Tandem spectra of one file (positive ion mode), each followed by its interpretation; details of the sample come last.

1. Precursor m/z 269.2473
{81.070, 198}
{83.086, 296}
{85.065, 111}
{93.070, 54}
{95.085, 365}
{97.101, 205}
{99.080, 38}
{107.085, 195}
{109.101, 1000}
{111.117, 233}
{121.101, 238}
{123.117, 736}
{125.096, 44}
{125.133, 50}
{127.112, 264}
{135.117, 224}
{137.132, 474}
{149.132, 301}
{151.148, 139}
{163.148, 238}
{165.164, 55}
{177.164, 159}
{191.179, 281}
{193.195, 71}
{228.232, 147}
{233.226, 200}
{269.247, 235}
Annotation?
C17H33O2+; most likely C17H32O2 as [M+H]+. No structure assigned. tR 631 s.
Peak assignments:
81.070: C6H9+
83.086: C6H11+
85.065: C5H9O+
93.070: C7H9+
95.085: C7H11+
97.101: C7H13+
107.085: C8H11+
109.101: C8H13+
111.117: C8H15+
121.101: C9H13+
123.117: C9H15+
125.096: C8H13O+
125.133: C9H17+
127.112: C8H15O+
135.117: C10H15+
137.132: C10H17+
151.148: C11H19+
165.164: C12H21+
191.179: C14H23+ (loss of C3H10O2)
193.195: C14H25+ (loss of C3H8O2)
233.226: C17H29+ (loss of 2 H2O)
269.247: C17H33O2+ precursor

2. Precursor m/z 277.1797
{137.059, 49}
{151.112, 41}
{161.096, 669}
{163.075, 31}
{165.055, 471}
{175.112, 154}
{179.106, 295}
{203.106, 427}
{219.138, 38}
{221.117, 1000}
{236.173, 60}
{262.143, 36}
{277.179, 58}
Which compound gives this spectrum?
The ion is C17H25O3+. tR 622 s.
Peak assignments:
137.059: C8H9O2+
151.112: C10H15O+
161.096: C11H13O+
165.055: C9H9O3+
175.112: C12H15O+
179.106: C11H15O2+ (loss of C6H10O)
203.106: C13H15O2+ (loss of C4H10O)
221.117: C13H17O3+ (loss of C4H8)
277.179: C17H25O3+ precursor

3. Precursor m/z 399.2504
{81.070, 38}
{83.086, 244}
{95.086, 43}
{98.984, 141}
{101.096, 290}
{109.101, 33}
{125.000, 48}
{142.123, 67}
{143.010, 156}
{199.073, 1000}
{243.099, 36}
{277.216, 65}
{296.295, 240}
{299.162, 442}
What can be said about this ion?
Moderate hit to Tri(butoxyethyl)phosphate, CCCCOCCOP(=O)(OCCOCCCC)OCCOCCCC; C18H39O7P as [M+H]+. The formula is firmer than the structure. tR 630 s.
Peak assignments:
83.086: C6H11+
98.984: H4O4P+
101.096: C6H13O+
125.000: C2H6O4P+
143.010: C2H8O5P+
199.073: C6H16O5P+
243.099: C8H20O6P+
299.162: C12H28O6P+

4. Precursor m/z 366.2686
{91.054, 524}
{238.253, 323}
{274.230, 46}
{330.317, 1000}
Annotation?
No annotation. tR 628 s.

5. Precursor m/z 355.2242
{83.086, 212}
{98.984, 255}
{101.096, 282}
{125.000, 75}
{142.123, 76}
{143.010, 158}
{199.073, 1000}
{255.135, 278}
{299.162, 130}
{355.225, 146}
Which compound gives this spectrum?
C16H36O6P+; most likely C16H35O6P as [M+H]+. No structure assigned. Likely class: Organic phosphoric acids and derivatives. tR 620 s.
Peak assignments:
83.086: C6H11+
98.984: H4O4P+
101.096: C6H13O+
125.000: C2H6O4P+
143.010: C2H8O5P+
199.073: C6H16O5P+
255.135: C10H24O5P+
299.162: C12H28O6P+ (loss of C4H8)
355.225: C16H36O6P+ precursor
Chance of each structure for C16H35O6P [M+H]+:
CCCCOCCOP(=O)(OCCCC)OCCOCCCC (in silico): 22%
something else: 78%

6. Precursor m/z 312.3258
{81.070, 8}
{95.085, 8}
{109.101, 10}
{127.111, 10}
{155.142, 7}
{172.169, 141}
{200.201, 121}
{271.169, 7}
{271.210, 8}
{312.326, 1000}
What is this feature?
The ion is C20H42NO+. tR 620 s.
Peak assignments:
81.070: C6H9+
95.085: C7H11+
109.101: C8H13+
127.111: C8H15O+
155.142: C10H19O+
172.169: C10H22NO+
200.201: C12H26NO+
312.326: C20H42NO+ precursor

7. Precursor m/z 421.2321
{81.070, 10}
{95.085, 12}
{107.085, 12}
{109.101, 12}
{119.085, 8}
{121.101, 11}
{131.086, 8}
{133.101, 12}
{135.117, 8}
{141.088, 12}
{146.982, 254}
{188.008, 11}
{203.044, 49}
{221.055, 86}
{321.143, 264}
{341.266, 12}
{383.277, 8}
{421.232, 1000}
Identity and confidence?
C18H39NaO7P+; most likely C18H39O7P as [M+Na]+. No structure assigned. Likely class: Organic phosphoric acids and derivatives. tR 632 s.
Peak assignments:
95.085: C7H11+
107.085: C8H11+
109.101: C8H13+
121.101: C9H13+
133.101: C10H13+
141.088: C6H14NaO2+
146.982: C2H5NaO4P+
203.044: C6H13NaO4P+
221.055: C6H15NaO5P+
321.143: C12H27NaO6P+
341.266: C18H38NaO4+ (loss of HPO3)
421.232: C18H39NaO7P+ precursor
Chance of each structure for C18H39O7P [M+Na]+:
Tri(butoxyethyl)phosphate, CCCCOCCOP(=O)(OCCOCCCC)OCCOCCCC: 17%
something else: 83%

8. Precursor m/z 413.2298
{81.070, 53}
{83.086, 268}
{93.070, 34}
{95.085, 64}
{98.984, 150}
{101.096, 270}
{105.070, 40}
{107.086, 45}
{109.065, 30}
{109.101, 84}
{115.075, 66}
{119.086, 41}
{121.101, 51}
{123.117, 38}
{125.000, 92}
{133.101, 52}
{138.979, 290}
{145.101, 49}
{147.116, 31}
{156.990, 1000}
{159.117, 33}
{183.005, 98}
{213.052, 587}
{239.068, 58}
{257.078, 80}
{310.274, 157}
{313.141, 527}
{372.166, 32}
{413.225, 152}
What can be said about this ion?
C18H38O8P+; most likely C18H37O8P as [M+H]+. No structure assigned. tR 624 s.
Peak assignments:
81.070: C6H9+
83.086: C6H11+
95.085: C7H11+
98.984: H4O4P+
101.096: C6H13O+
107.086: C8H11+
109.101: C8H13+
115.075: C6H11O2+
119.086: C9H11+
121.101: C9H13+
125.000: C2H6O4P+
133.101: C10H13+
138.979: C2H4O5P+
145.101: C11H13+
156.990: C2H6O6P+
183.005: C4H8O6P+
213.052: C6H14O6P+
239.068: C8H16O6P+
257.078: C8H18O7P+
313.141: C12H26O7P+
413.225: C18H38O8P+ precursor
Chance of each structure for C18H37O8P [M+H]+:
CCCCOCCOP(=O)(OCCOCCCC)OCC(=O)OCCCC (in silico): 17%
something else: 83%

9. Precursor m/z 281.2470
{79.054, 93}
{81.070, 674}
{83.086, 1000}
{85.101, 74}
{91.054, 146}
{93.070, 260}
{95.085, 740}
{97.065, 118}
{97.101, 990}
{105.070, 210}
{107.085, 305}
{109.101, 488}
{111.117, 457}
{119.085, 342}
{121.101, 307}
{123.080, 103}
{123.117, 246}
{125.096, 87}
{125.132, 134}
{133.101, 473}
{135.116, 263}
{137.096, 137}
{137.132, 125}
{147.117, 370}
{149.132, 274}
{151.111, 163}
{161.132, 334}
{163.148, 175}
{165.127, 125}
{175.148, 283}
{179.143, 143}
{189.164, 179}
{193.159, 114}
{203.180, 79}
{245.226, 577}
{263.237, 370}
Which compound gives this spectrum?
The ion is C18H33O2+. tR 625 s.
Peak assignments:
79.054: C6H7+
81.070: C6H9+
83.086: C6H11+
85.101: C6H13+
91.054: C7H7+
93.070: C7H9+
95.085: C7H11+
97.065: C6H9O+
97.101: C7H13+
105.070: C8H9+
107.085: C8H11+
109.101: C8H13+
111.117: C8H15+
119.085: C9H11+
121.101: C9H13+
123.080: C8H11O+
123.117: C9H15+
125.096: C8H13O+
125.132: C9H17+
133.101: C10H13+
135.116: C10H15+
137.096: C9H13O+
137.132: C10H17+
147.117: C11H15+
149.132: C11H17+
151.111: C10H15O+
163.148: C12H19+
165.127: C11H17O+
179.143: C12H19O+
193.159: C13H21O+ (loss of C5H12O)
203.180: C15H23+ (loss of C3H10O2)
245.226: C18H29+ (loss of 2 H2O)
263.237: C18H31O+ (loss of H2O)

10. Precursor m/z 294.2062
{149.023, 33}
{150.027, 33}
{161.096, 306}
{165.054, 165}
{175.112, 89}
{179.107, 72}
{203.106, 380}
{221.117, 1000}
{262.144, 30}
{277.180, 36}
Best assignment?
The ion is C17H28NO3+. Likely class: Benzene and substituted derivatives. tR 622 s.
Peak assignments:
161.096: C11H13O+
165.054: C9H9O3+
175.112: C12H15O+
179.107: C11H15O2+
221.117: C13H17O3+ (loss of C4H11N)

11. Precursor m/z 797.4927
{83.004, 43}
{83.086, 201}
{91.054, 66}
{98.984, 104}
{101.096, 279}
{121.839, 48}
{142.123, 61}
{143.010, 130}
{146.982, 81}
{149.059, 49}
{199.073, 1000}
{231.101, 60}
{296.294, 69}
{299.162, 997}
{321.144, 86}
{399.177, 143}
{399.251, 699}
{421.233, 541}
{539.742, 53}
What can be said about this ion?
The ion is C36H79O14P2+. tR 627 s.
Peak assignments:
83.086: C6H11+
91.054: C7H7+
98.984: H4O4P+
101.096: C6H13O+
143.010: C2H8O5P+
149.059: C9H9O2+
199.073: C6H16O5P+
231.101: C14H15O3+
299.162: C12H28O6P+
399.177: C16H32O9P+

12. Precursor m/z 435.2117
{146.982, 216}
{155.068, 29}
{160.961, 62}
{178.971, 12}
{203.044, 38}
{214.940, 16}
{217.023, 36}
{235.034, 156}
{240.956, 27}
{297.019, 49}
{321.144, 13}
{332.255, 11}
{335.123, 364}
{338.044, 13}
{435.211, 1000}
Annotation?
C18H37NaO8P+; most likely C18H37O8P as [M+Na]+. No structure assigned. Likely class: Organic phosphoric acids and derivatives. tR 624 s.
Peak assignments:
146.982: C2H5NaO4P+
155.068: C6H12NaO3+
160.961: C2H3NaO5P+
203.044: C6H13NaO4P+
217.023: C6H11NaO5P+
235.034: C6H13NaO6P+
335.123: C12H25NaO7P+
435.211: C18H37NaO8P+ precursor
Chance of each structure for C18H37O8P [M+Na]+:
bis(2-butoxyethyl) 2-(4-oxobutoxy)ethyl phosphate, CCCCOCCOP(=O)(OCCOCCCC)OCCOCCCC=O: 22%
CCCCOCCOP(=O)(OCCOCCCC)OCC(=O)OCCCC (in silico): 12%
something else: 66%

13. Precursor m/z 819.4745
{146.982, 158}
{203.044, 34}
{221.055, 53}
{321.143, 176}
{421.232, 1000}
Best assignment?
The ion is C36H78NaO14P2+. Likely class: Organic phosphoric acids and derivatives. tR 626 s.
Peak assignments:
221.055: C6H15NaO5P+
321.143: C12H27NaO6P+
421.232: C18H39NaO7P+

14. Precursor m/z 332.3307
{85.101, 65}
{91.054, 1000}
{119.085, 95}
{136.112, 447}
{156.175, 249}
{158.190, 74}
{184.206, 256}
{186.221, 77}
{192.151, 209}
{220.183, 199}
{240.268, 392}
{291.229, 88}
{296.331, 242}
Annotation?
The ion is C23H42N+. tR 636 s.
Peak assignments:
85.101: C6H13+
91.054: C7H7+
119.085: C9H11+
136.112: C9H14N+
156.175: C10H22N+
158.190: C10H24N+
184.206: C12H26N+
186.221: C12H28N+
240.268: C16H34N+ (loss of C7H8)

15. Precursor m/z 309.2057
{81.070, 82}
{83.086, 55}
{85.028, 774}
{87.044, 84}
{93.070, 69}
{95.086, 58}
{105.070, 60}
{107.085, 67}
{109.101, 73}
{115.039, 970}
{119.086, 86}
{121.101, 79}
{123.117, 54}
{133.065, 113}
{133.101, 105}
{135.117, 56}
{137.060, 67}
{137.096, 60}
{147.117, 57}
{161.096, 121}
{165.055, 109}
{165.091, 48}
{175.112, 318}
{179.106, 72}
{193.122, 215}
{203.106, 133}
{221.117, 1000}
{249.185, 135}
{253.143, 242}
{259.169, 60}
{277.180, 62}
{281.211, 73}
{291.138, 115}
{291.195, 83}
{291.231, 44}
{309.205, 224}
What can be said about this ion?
The ion is C18H29O4+. tR 618 s.
Peak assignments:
81.070: C6H9+
83.086: C6H11+
85.028: C4H5O2+
87.044: C4H7O2+
93.070: C7H9+
95.086: C7H11+
105.070: C8H9+
107.085: C8H11+
109.101: C8H13+
115.039: C5H7O3+
119.086: C9H11+
121.101: C9H13+
123.117: C9H15+
133.065: C9H9O+
133.101: C10H13+
135.117: C10H15+
137.060: C8H9O2+
137.096: C9H13O+
147.117: C11H15+
161.096: C11H13O+
165.055: C9H9O3+
165.091: C10H13O2+
175.112: C12H15O+
179.106: C11H15O2+
193.122: C12H17O2+
221.117: C13H17O3+ (loss of C5H12O)
249.185: C16H25O2+ (loss of C2H4O2)
253.143: C14H21O4+ (loss of C4H8)
259.169: C17H23O2+ (loss of CH6O2)
277.180: C17H25O3+ (loss of CH4O)
281.211: C17H29O3+ (loss of CO)
291.195: C18H27O3+ (loss of H2O)
309.205: C18H29O4+ precursor

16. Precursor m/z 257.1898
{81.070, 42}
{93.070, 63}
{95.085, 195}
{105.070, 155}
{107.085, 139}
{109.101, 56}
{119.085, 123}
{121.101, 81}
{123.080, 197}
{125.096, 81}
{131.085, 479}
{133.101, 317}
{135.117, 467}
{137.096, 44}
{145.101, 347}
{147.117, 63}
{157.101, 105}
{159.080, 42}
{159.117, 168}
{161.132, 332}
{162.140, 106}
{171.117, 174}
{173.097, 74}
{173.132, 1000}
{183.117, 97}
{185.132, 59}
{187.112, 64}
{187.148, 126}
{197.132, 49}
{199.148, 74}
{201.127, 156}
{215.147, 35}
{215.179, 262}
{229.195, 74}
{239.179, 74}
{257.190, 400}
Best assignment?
The ion is C18H25O+. tR 640 s.
Peak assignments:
81.070: C6H9+
93.070: C7H9+
95.085: C7H11+
105.070: C8H9+
107.085: C8H11+
109.101: C8H13+
119.085: C9H11+
121.101: C9H13+
123.080: C8H11O+
125.096: C8H13O+
131.085: C10H11+
133.101: C10H13+
135.117: C10H15+
137.096: C9H13O+
145.101: C11H13+
147.117: C11H15+
157.101: C12H13+
159.080: C11H11O+ (loss of C7H14)
159.117: C12H15+ (loss of C6H10O)
161.132: C12H17+ (loss of C6H8O)
162.140: C12H18+•
171.117: C13H15+ (loss of C5H10O)
173.097: C12H13O+ (loss of C6H12)
173.132: C13H17+ (loss of C5H8O)
183.117: C14H15+ (loss of C4H10O)
185.132: C14H17+ (loss of C4H8O)
187.112: C13H15O+ (loss of C5H10)
187.148: C14H19+ (loss of C4H6O)
197.132: C15H17+ (loss of C3H8O)
199.148: C15H19+ (loss of C3H6O)
201.127: C14H17O+ (loss of C4H8)
215.179: C16H23+ (loss of C2H2O)
229.195: C17H25+ (loss of CO)
239.179: C18H23+ (loss of H2O)
257.190: C18H25O+ precursor

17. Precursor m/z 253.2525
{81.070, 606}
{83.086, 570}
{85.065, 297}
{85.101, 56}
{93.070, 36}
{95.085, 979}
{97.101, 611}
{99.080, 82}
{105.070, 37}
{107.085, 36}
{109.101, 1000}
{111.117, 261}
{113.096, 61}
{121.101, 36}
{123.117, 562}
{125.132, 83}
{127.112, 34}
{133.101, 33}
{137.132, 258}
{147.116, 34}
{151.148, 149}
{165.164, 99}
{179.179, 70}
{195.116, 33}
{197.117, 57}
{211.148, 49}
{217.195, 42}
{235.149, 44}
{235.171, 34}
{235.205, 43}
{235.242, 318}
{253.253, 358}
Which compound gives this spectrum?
The ion is C17H33O+. tR 638 s.
Peak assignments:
81.070: C6H9+
83.086: C6H11+
85.065: C5H9O+
85.101: C6H13+
95.085: C7H11+
97.101: C7H13+
99.080: C6H11O+
109.101: C8H13+
111.117: C8H15+
113.096: C7H13O+
123.117: C9H15+
125.132: C9H17+
137.132: C10H17+
151.148: C11H19+
165.164: C12H21+ (loss of C5H12O)
179.179: C13H23+ (loss of C4H10O)
235.242: C17H31+ (loss of H2O)
253.253: C17H33O+ precursor
Chance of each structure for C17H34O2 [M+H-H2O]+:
5-hydroxyheptadecan-2-one, CCCCCCCCCCCCC(O)CCC(C)=O: 18%
2-hydroxyheptadecan-4-one, CCCCCCCCCCCCCC(=O)CC(C)O: 5%
something else: 77%

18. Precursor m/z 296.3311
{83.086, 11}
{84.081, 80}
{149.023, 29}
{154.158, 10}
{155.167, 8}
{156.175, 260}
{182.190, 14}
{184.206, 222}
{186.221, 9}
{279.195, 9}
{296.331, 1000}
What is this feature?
The ion is C20H42N+. tR 633 s.
Peak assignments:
83.086: C6H11+
84.081: C5H10N+
156.175: C10H22N+
182.190: C12H24N+
184.206: C12H26N+
296.331: C20H42N+ precursor

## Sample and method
Source given for the study: environmental samples
MS platform: Q Exactive
Preparation in this study: PPL solid-phase extraction of seawater DOM acidified to different pH; non-targeted LC-MS/MS on Q Exactive.
Material: seawater dissolved organic matter
Setting: coastal pier, seawater
Extract: PPL solid-phase extraction at pH 5
Treatment: sample pH 5 before extraction
Title: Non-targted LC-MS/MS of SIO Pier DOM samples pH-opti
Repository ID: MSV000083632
